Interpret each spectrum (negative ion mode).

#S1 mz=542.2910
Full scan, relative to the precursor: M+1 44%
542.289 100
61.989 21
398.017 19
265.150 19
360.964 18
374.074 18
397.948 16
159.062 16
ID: Unassigned. RT = 4.5 min Collision energy 30.

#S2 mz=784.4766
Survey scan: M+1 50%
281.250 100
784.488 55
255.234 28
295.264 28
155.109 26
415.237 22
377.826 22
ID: No annotation. RT = 4.5 min Collision energy 30.

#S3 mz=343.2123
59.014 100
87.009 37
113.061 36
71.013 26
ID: Ion formula C18H31O6-; adduct and structure open. Estimated probability 0.99. RT = 4.5 min Collision energy 30.

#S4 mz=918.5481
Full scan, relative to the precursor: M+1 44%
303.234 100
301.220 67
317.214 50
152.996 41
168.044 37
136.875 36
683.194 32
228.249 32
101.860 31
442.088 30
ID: No annotation. RT = 4.5 min Collision energy 30.

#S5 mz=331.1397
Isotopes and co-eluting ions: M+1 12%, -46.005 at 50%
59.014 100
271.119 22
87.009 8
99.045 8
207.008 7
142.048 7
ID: Ion formula C15H23O8-; adduct and structure open. Estimated probability 0.99. RT = 4.5 min Collision energy 30.

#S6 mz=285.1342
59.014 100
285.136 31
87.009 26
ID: Ion formula C14H21O6-; adduct and structure open. Estimated probability 0.98. RT = 4.5 min Collision energy 30.

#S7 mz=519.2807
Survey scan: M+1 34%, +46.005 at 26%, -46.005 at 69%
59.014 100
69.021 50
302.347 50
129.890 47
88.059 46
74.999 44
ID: Unknown. RT = 4.5 min Collision energy 30.

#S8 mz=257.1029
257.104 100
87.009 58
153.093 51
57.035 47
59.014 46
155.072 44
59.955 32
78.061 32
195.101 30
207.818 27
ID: Ion formula C12H17O6-; adduct and structure open. Estimated probability 0.99. RT = 4.5 min Collision energy 30.

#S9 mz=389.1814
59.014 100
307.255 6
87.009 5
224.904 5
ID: Ion formula C18H29O9-; adduct and structure open. Estimated probability 0.96. RT = 4.5 min Collision energy 30.

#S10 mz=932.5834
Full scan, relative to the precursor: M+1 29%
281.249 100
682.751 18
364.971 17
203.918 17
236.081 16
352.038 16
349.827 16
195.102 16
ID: Unknown. RT = 4.5 min Collision energy 30.

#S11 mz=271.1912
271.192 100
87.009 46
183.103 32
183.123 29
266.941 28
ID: Ion formula C15H27O4-; adduct and structure open. Estimated probability 0.90. RT = 4.5 min Collision energy 30.

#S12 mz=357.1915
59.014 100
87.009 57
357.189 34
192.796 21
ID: Ion formula C18H29O7-; adduct and structure open. Estimated probability 0.90. RT = 4.5 min Collision energy 30.

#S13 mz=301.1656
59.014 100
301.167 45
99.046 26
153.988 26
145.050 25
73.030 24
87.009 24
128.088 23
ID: Ion formula C15H25O6-; adduct and structure open. Estimated probability 0.99. RT = 4.5 min Collision energy 30.

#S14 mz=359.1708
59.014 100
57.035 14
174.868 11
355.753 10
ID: Ion formula C17H27O8-; adduct and structure open. Estimated probability 0.94. RT = 4.5 min Collision energy 30.

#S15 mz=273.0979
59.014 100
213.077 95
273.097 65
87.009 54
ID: Ion formula C12H17O7-; adduct and structure open. Estimated probability 0.99. RT = 4.5 min Collision energy 30.

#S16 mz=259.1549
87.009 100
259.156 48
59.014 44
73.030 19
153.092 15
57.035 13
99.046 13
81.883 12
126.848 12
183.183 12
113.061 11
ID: Ion formula C13H23O5-; adduct and structure open. Estimated probability 1.00. RT = 4.5 min Collision energy 30.

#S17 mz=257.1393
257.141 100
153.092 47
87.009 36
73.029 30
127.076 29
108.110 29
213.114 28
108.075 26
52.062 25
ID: Ion formula C13H21O5-; adduct and structure open. Estimated probability 0.96. RT = 4.5 min Collision energy 30.

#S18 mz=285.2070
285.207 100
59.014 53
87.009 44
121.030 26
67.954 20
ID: Ion formula C16H29O4-; adduct and structure open. Estimated probability 0.96. RT = 4.5 min Collision energy 30.

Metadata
Organism or sample type: Caenorhabditis elegans
Acquired on: Thermo Orbitrap ID-X Tribrid
Medium: NGM plates with OP50, 51 mM NaCl
Time: day 1 adult
Material: whole worms (day 1 adults)
Genotype: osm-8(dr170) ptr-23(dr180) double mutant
Method: negative mode lipidomics, C18
Run details: sample source: C.Elegans tissue
Data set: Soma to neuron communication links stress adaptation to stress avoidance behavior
